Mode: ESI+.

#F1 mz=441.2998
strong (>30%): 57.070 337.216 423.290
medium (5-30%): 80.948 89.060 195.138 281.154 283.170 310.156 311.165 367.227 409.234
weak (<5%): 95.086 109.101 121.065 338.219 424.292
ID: Tentative composition C28H41O4+. tR 289 s.
Peak formulas, by exact mass: 57.070 C4H9+; 195.138 C12H19O2+; 281.154 C19H21O2+ (loss of C9H20O2); 283.170 C19H23O2+ (loss of C9H18O2); 311.165 C20H23O3+ (loss of C8H18O); 337.216 C23H29O2+ (loss of C5H12O2); 367.227 C24H31O3+ (loss of C4H10O); 423.290 C28H39O3+ (loss of H2O)

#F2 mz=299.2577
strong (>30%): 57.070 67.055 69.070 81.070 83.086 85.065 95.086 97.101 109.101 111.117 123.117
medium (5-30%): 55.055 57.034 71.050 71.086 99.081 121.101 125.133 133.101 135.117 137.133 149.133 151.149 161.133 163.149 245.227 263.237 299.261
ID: Ion formula C18H35O3+; adduct and structure open. tR 290 s.
Peak formulas, by exact mass: 55.055 C4H7+; 57.034 C3H5O+; 57.070 C4H9+; 67.055 C5H7+; 69.070 C5H9+; 71.050 C4H7O+; 71.086 C5H11+; 81.070 C6H9+; 83.086 C6H11+; 85.065 C5H9O+; 95.086 C7H11+; 97.101 C7H13+; 99.081 C6H11O+; 109.101 C8H13+ (loss of C10H22O3); 111.117 C8H15+ (loss of C10H20O3); 121.101 C9H13+ (loss of C9H22O3); 123.117 C9H15+ (loss of C9H20O3); 125.133 C9H17+ (loss of C9H18O3); 133.101 C10H13+ (loss of C8H22O3); 135.117 C10H15+ (loss of C8H20O3); 137.133 C10H17+ (loss of C8H18O3); 149.133 C11H17+ (loss of C7H18O3); 151.149 C11H19+ (loss of C7H16O3); 161.133 C12H17+ (loss of C6H18O3); 163.149 C12H19+ (loss of C6H16O3); 245.227 C18H29+ (loss of 3 H2O); 263.237 C18H31O+ (loss of 2 H2O); 299.261 C18H35O3+ precursor

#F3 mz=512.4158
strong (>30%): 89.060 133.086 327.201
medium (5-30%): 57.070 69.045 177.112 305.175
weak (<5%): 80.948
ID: Ion C26H58NO8+, likely [M+NH4]+ of C26H54O8; structure open. Likely class: Organooxygen compounds. tR 291 s.
Peak formulas, by exact mass: 57.070 C4H9+; 89.060 C4H9O2+; 133.086 C6H13O3+; 177.112 C8H17O4+; 327.201 C14H31O8+ (loss of C12H27N)
Chance of each structure for C26H54O8 [M+NH4]+: 0.30 Dodecylheptaglycol, CCCCCCCCCCCCOCCOCCOCCOCCOCCOCCOCCO; 0.05 CCCCCCCCCCC(C)OCCOCCOCCOCCOCCOCCOCCO (in silico); 0.65 none of these

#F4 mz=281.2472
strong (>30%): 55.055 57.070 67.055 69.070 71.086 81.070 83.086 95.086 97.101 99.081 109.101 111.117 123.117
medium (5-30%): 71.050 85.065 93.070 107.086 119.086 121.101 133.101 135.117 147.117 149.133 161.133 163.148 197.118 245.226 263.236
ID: Ion formula C18H33O2+; adduct and structure open. Likely class: Fatty Acyls. tR 291 s.
Peak formulas, by exact mass: 55.055 C4H7+; 57.070 C4H9+; 67.055 C5H7+; 69.070 C5H9+; 71.050 C4H7O+; 71.086 C5H11+; 81.070 C6H9+; 83.086 C6H11+ (loss of C12H22O2); 85.065 C5H9O+ (loss of C13H24O); 93.070 C7H9+ (loss of C11H24O2); 95.086 C7H11+ (loss of C11H22O2); 97.101 C7H13+ (loss of C11H20O2); 99.081 C6H11O+ (loss of C12H22O); 107.086 C8H11+ (loss of C10H22O2); 109.101 C8H13+ (loss of C10H20O2); 111.117 C8H15+ (loss of C10H18O2); 119.086 C9H11+ (loss of C9H22O2); 121.101 C9H13+ (loss of C9H20O2); 123.117 C9H15+ (loss of C9H18O2); 133.101 C10H13+ (loss of C8H20O2); 135.117 C10H15+ (loss of C8H18O2); 147.117 C11H15+ (loss of C7H18O2); 149.133 C11H17+ (loss of C7H16O2); 163.148 C12H19+ (loss of C6H14O2); 245.226 C18H29+ (loss of 2 H2O); 263.236 C18H31O+ (loss of H2O)

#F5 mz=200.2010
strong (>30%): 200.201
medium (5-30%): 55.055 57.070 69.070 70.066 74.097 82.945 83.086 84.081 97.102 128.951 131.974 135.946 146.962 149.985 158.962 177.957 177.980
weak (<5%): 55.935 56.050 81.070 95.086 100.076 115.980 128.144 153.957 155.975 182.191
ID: Ion C12H26NO+, likely [M+H]+ of C12H25NO; structure open. tR 292 s.
Peak formulas, by exact mass: 55.055 C4H7+ (loss of C8H19NO); 56.050 C3H6N+ (loss of C9H20O); 57.070 C4H9+ (loss of C8H17NO); 69.070 C5H9+ (loss of C7H17NO); 70.066 C4H8N+ (loss of C8H18O); 74.097 C4H12N+ (loss of C8H14O); 81.070 C6H9+ (loss of C6H17NO); 83.086 C6H11+ (loss of C6H15NO); 84.081 C5H10N+ (loss of C7H16O); 95.086 C7H11+ (loss of C5H15NO); 97.102 C7H13+ (loss of C5H13NO); 100.076 C5H10NO+ (loss of C7H16); 128.144 C8H18N+ (loss of C4H8O); 182.191 C12H24N+ (loss of H2O); 200.201 C12H26NO+ precursor

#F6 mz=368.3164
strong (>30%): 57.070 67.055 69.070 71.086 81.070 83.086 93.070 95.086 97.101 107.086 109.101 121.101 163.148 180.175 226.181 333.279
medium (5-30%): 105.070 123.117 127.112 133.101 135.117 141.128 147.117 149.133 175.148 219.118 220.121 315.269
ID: Ion C22H42NO3+, likely [M+H]+ of C22H41NO3; structure open. tR 294 s.
Peak formulas, by exact mass: 57.070 C4H9+; 67.055 C5H7+; 69.070 C5H9+; 71.086 C5H11+; 81.070 C6H9+; 83.086 C6H11+; 93.070 C7H9+; 95.086 C7H11+; 97.101 C7H13+; 105.070 C8H9+; 107.086 C8H11+; 109.101 C8H13+; 121.101 C9H13+; 123.117 C9H15+; 127.112 C8H15O+; 133.101 C10H13+; 135.117 C10H15+; 141.128 C9H17O+; 147.117 C11H15+; 149.133 C11H17+; 163.148 C12H19+; 175.148 C13H19+ (loss of C9H23NO3); 180.175 C12H22N+ (loss of C10H20O3); 226.181 C13H24NO2+ (loss of C9H18O); 315.269 C22H35O+ (loss of 2 H2O + NH3); 333.279 C22H37O2+ (loss of H2O + NH3)

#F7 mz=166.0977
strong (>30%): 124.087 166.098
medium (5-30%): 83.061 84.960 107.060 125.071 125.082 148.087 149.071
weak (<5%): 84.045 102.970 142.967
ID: Ion C8H12N3O+, likely [M+H]+ of C8H11N3O; structure open. tR 295 s.
Peak formulas, by exact mass: 83.061 C4H7N2+ (loss of C4H5NO); 107.060 C6H7N2+ (loss of C2H5NO); 124.087 C6H10N3+ (loss of C2H2O); 125.071 C6H9N2O+ (loss of C2H3N); 148.087 C8H10N3+ (loss of H2O); 149.071 C8H9N2O+ (loss of NH3); 166.098 C8H12N3O+ precursor
Chance of each structure for C8H11N3O [M+H]+: 0.09 N-(2,5-dimethylpyrimidin-4-yl)acetamide, CC(=O)Nc1nc(C)ncc1C (in silico); 0.04 CC(=O)Nc1cnc(C)nc1C (in silico); 0.04 CC(=O)Nc1nc(C)cnc1C (in silico); 0.83 none of these

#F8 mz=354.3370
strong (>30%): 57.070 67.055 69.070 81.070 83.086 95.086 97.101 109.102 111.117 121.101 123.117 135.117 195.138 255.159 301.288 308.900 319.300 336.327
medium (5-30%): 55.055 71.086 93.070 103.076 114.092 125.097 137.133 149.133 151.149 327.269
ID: Ion formula C22H44NO2+; adduct and structure open. tR 296 s.
Peak formulas, by exact mass: 55.055 C4H7+; 57.070 C4H9+; 67.055 C5H7+; 69.070 C5H9+; 71.086 C5H11+; 81.070 C6H9+; 83.086 C6H11+; 93.070 C7H9+; 95.086 C7H11+; 97.101 C7H13+; 103.076 C5H11O2+; 109.102 C8H13+; 111.117 C8H15+; 114.092 C6H12NO+; 121.101 C9H13+; 123.117 C9H15+; 125.097 C8H13O+; 135.117 C10H15+; 137.133 C10H17+; 149.133 C11H17+; 151.149 C11H19+; 319.300 C22H39O+ (loss of H2O + NH3); 336.327 C22H42NO+ (loss of H2O)

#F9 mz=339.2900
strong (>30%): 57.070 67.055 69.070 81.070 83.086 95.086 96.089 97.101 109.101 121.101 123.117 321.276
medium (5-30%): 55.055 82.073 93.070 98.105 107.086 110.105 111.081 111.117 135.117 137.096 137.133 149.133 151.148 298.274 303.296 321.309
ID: Ion formula C21H39O3+; adduct and structure open. tR 296 s.
Peak formulas, by exact mass: 55.055 C4H7+; 57.070 C4H9+; 67.055 C5H7+; 69.070 C5H9+; 81.070 C6H9+; 83.086 C6H11+; 93.070 C7H9+; 95.086 C7H11+; 97.101 C7H13+; 107.086 C8H11+; 109.101 C8H13+; 111.081 C7H11O+; 111.117 C8H15+; 121.101 C9H13+; 123.117 C9H15+; 135.117 C10H15+; 137.096 C9H13O+; 137.133 C10H17+; 149.133 C11H17+ (loss of C10H22O3); 151.148 C11H19+ (loss of C10H20O3)

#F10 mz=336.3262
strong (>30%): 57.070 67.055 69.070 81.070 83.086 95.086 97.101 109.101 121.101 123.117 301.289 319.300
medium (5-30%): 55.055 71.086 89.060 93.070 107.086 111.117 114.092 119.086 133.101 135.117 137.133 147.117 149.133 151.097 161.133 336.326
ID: Ion formula C22H42NO+; adduct and structure open. Possibly an in-source product of F8. tR 297 s.
Peak formulas, by exact mass: 55.055 C4H7+; 57.070 C4H9+; 67.055 C5H7+; 69.070 C5H9+; 71.086 C5H11+; 81.070 C6H9+; 83.086 C6H11+; 93.070 C7H9+; 95.086 C7H11+; 97.101 C7H13+; 107.086 C8H11+; 109.101 C8H13+; 111.117 C8H15+; 114.092 C6H12NO+; 119.086 C9H11+; 121.101 C9H13+; 123.117 C9H15+; 133.101 C10H13+; 135.117 C10H15+; 137.133 C10H17+ (loss of C12H25NO); 147.117 C11H15+ (loss of C11H27NO); 149.133 C11H17+ (loss of C11H25NO); 161.133 C12H17+ (loss of C10H25NO); 301.289 C22H37+ (loss of H2O + NH3); 319.300 C22H39O+ (loss of NH3); 336.326 C22H42NO+ precursor

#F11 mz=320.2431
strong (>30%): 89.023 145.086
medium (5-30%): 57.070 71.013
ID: Ion formula C16H34NO5+; adduct and structure open. tR 299 s.
Peak formulas, by exact mass: 57.070 C4H9+; 71.013 C3H3O2+; 89.023 C3H5O3+; 145.086 C7H13O3+ (loss of C9H21NO2)

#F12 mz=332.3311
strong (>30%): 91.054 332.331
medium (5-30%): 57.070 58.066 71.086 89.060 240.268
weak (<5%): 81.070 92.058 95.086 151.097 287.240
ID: [M]+ of C23H42N: Benzyl-dimethyl-tetradecylammonium, CCCCCCCCCCCCCC[N+](C)(C)Cc1ccccc1, or an isomer much like it. Likely class: Benzene and substituted derivatives. tR 301 s.
Peak formulas, by exact mass: 57.070 C4H9+; 58.066 C3H8N+; 71.086 C5H11+; 81.070 C6H9+; 91.054 C7H7+; 240.268 C16H34N+ (loss of C7H8); 332.331 C23H42N+ precursor
Chance of each structure for C23H42N [M]+: 0.95 Benzyl-dimethyl-tetradecylammonium, CCCCCCCCCCCCCC[N+](C)(C)Cc1ccccc1; 0.05 none of these

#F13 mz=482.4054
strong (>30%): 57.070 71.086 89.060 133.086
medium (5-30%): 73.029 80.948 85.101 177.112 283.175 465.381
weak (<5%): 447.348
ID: Ion C25H56NO7+, likely [M+NH4]+ of C25H52O7; structure open. Likely class: Organooxygen compounds. tR 302 s.
Peak formulas, by exact mass: 57.070 C4H9+; 71.086 C5H11+; 73.029 C3H5O2+; 85.101 C6H13+; 283.175 C12H27O7+ (loss of C13H29N); 465.381 C25H53O7+ (loss of NH3)
Chance of each structure for C25H52O7 [M+NH4]+: 0.30 CCCCCCCCCCCCCOCCOCCOCCOCCOCCOCCO; 0.11 CC(C)CCCCCCCCCCOCCOCCOCCOCCOCCOCCO; 0.59 none of these

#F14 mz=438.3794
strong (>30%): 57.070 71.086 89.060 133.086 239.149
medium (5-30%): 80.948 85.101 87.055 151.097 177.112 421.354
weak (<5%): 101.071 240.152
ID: Ion C23H52NO6+, likely [M+NH4]+ of C23H48O6; structure open. Likely class: Organooxygen compounds. tR 303 s.
Peak formulas, by exact mass: 57.070 C4H9+; 71.086 C5H11+; 85.101 C6H13+; 151.097 C6H15O4+; 239.149 C10H23O6+ (loss of C13H29N); 421.354 C23H49O6+ (loss of NH3)
Chance of each structure for C23H48O6 [M+NH4]+: 0.30 2-[2-[2-[2-(2-tridecoxyethoxy)ethoxy]ethoxy]ethoxy]ethanol, CCCCCCCCCCCCCOCCOCCOCCOCCOCCO; 0.70 none of these

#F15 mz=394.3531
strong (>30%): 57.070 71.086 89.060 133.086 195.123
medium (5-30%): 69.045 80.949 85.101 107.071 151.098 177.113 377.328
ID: Ion C21H48NO5+, likely [M+NH4]+ of C21H44O5; structure open. Likely class: Organooxygen compounds. tR 303 s.
Peak formulas, by exact mass: 57.070 C4H9+; 71.086 C5H11+; 85.101 C6H13+; 107.071 C4H11O3+; 151.098 C6H15O4+; 195.123 C8H19O5+ (loss of C13H29N); 377.328 C21H45O5+ (loss of NH3)
Chance of each structure for C21H44O5 [M+NH4]+: 0.30 2-[2-[2-(2-tridecoxyethoxy)ethoxy]ethoxy]ethanol, CCCCCCCCCCCCCOCCOCCOCCOCCO; 0.05 2-[2-[2-[2-(11-methyldodecoxy)ethoxy]ethoxy]ethoxy]ethanol, CC(C)CCCCCCCCCCOCCOCCOCCOCCO; 0.65 none of these

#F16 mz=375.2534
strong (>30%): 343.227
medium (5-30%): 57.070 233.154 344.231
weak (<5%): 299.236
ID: Ion formula C23H35O4+; adduct and structure open. Likely class: Organooxygen compounds. tR 305 s.
Peak formulas, by exact mass: 57.070 C4H9+; 233.154 C15H21O2+ (loss of C8H14O2); 299.236 C21H31O+ (loss of C2H4O3); 343.227 C22H31O3+ (loss of CH4O)

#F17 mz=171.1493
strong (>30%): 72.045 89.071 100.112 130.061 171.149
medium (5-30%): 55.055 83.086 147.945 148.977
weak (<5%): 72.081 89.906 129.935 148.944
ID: Ion C9H19N2O+, likely [M+H]+ of C9H18N2O; structure open. tR 306 s.
Peak formulas, by exact mass: 55.055 C4H7+ (loss of C5H12N2O); 72.045 C3H6NO+ (loss of C6H13N); 72.081 C4H10N+ (loss of C5H9NO); 83.086 C6H11+ (loss of C3H8N2O); 89.071 C3H9N2O+ (loss of C6H10); 100.112 C6H14N+ (loss of C3H5NO); 171.149 C9H19N2O+ precursor

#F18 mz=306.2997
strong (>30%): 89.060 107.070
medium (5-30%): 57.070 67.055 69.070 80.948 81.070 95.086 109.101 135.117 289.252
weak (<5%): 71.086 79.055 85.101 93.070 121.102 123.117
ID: Ion C17H40NO3+, likely [M+NH4]+ of C17H36O3; structure open. tR 310 s.
Peak formulas, by exact mass: 57.070 C4H9+; 67.055 C5H7+; 69.070 C5H9+; 71.086 C5H11+; 81.070 C6H9+; 95.086 C7H11+; 107.070 C4H11O3+ (loss of C13H29N); 109.101 C8H13+ (loss of C9H27NO3); 121.102 C9H13+ (loss of C8H27NO3); 123.117 C9H15+ (loss of C8H25NO3); 135.117 C10H15+ (loss of C7H25NO3)
Chance of each structure for C17H36O3 [M+NH4]+: 0.15 2-(2-tridecoxyethoxy)ethanol, CCCCCCCCCCCCCOCCOCCO; 0.85 none of these

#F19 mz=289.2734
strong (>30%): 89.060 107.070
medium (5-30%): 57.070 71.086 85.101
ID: Ion C17H37O3+, likely [M+H]+ of C17H36O3; structure open. Likely class: Organooxygen compounds. tR 310 s.
Peak formulas, by exact mass: 57.070 C4H9+; 71.086 C5H11+; 85.101 C6H13+; 107.070 C4H11O3+ (loss of C13H26)
Chance of each structure for C17H36O3 [M+H]+: 0.27 2-(2-tridecoxyethoxy)ethanol, CCCCCCCCCCCCCOCCOCCO; 0.73 none of these

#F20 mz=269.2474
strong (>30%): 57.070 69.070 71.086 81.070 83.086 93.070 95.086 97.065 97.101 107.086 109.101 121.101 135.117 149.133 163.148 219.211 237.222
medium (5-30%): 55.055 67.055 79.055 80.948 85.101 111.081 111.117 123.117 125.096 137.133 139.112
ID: Ion formula C17H33O2+; adduct and structure open. Likely class: Fatty Acyls. tR 312 s.
Peak formulas, by exact mass: 55.055 C4H7+; 57.070 C4H9+; 67.055 C5H7+; 69.070 C5H9+; 71.086 C5H11+ (loss of C12H22O2); 79.055 C6H7+ (loss of C11H26O2); 81.070 C6H9+ (loss of C11H24O2); 83.086 C6H11+ (loss of C11H22O2); 85.101 C6H13+ (loss of C11H20O2); 93.070 C7H9+ (loss of C10H24O2); 95.086 C7H11+ (loss of C10H22O2); 97.065 C6H9O+ (loss of C11H24O); 97.101 C7H13+ (loss of C10H20O2); 107.086 C8H11+ (loss of C9H22O2); 109.101 C8H13+ (loss of C9H20O2); 111.081 C7H11O+ (loss of C10H22O); 111.117 C8H15+ (loss of C9H18O2); 121.101 C9H13+ (loss of C8H20O2); 123.117 C9H15+ (loss of C8H18O2); 125.096 C8H13O+ (loss of C9H20O); 135.117 C10H15+ (loss of C7H18O2); 137.133 C10H17+ (loss of C7H16O2); 139.112 C9H15O+ (loss of C8H18O); 219.211 C16H27+ (loss of CH6O2); 237.222 C16H29O+ (loss of CH4O)
Chance of each structure for C17H34O3 [M+H-H2O]+: 0.07 methyl 7-hydroxyhexadecanoate, CCCCCCCCCC(O)CCCCCC(=O)OC; 0.07 methyl 10-hydroxyhexadecanoate, CCCCCCC(O)CCCCCCCCC(=O)OC; 0.06 methyl 8-hydroxyhexadecanoate, CCCCCCCCC(O)CCCCCCC(=O)OC; 0.05 methyl 6-hydroxyhexadecanoate, CCCCCCCCCCC(O)CCCCC(=O)OC; 0.03 methyl 9-hydroxyhexadecanoate, CCCCCCCC(O)CCCCCCCC(=O)OC; 0.72 none of these

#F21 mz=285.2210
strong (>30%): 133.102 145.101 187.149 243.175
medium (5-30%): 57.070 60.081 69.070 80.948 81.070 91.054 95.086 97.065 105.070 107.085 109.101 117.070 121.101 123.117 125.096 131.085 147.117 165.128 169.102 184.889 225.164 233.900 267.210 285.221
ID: Ion formula C20H29O+; adduct and structure open. Likely class: Prenol lipids. tR 314 s.
Peak formulas, by exact mass: 57.070 C4H9+; 69.070 C5H9+; 81.070 C6H9+; 91.054 C7H7+ (loss of C13H22O); 95.086 C7H11+ (loss of C13H18O); 97.065 C6H9O+ (loss of C14H20); 105.070 C8H9+ (loss of C12H20O); 107.085 C8H11+ (loss of C12H18O); 109.101 C8H13+ (loss of C12H16O); 117.070 C9H9+ (loss of C11H20O); 121.101 C9H13+ (loss of C11H16O); 123.117 C9H15+ (loss of C11H14O); 125.096 C8H13O+ (loss of C12H16); 131.085 C10H11+ (loss of C10H18O); 133.102 C10H13+ (loss of C10H16O); 145.101 C11H13+ (loss of C9H16O); 147.117 C11H15+ (loss of C9H14O); 165.128 C11H17O+ (loss of C9H12); 169.102 C13H13+ (loss of C7H16O); 187.149 C14H19+ (loss of C6H10O); 225.164 C17H21+ (loss of C3H8O); 243.175 C17H23O+ (loss of C3H6); 267.210 C20H27+ (loss of H2O); 285.221 C20H29O+ precursor

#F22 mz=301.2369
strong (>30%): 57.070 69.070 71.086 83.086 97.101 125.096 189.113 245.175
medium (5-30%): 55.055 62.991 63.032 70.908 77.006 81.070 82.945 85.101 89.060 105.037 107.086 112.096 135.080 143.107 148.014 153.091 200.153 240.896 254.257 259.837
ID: Ion C17H33O4+, likely [M+H]+ of C17H32O4; structure open. Likely class: Fatty Acyls. tR 315 s.
Peak formulas, by exact mass: 55.055 C4H7+; 57.070 C4H9+; 69.070 C5H9+; 71.086 C5H11+; 81.070 C6H9+; 83.086 C6H11+; 85.101 C6H13+; 97.101 C7H13+; 107.086 C8H11+ (loss of C9H22O4); 125.096 C8H13O+ (loss of C9H20O3); 135.080 C9H11O+ (loss of C8H22O3); 143.107 C8H15O2+ (loss of C9H18O2); 153.091 C9H13O2+ (loss of C8H20O2); 189.113 C9H17O4+ (loss of C8H16); 245.175 C13H25O4+ (loss of C4H8)
Chance of each structure for C17H32O4 [M+H]+: 0.09 Dibutyl nonanedioate, CCCCOC(=O)CCCCCCCC(=O)OCCCC; 0.04 bis(2-methylpropyl) nonanedioate, CC(C)COC(=O)CCCCCCCC(=O)OCC(C)C; 0.87 none of these

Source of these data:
Source given for the study: environmental samples
Acquired on: Q Exactive
Preparation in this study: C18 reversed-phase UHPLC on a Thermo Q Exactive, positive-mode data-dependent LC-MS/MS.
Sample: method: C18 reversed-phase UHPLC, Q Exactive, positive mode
Dataset: EMP 500 Metabolomics
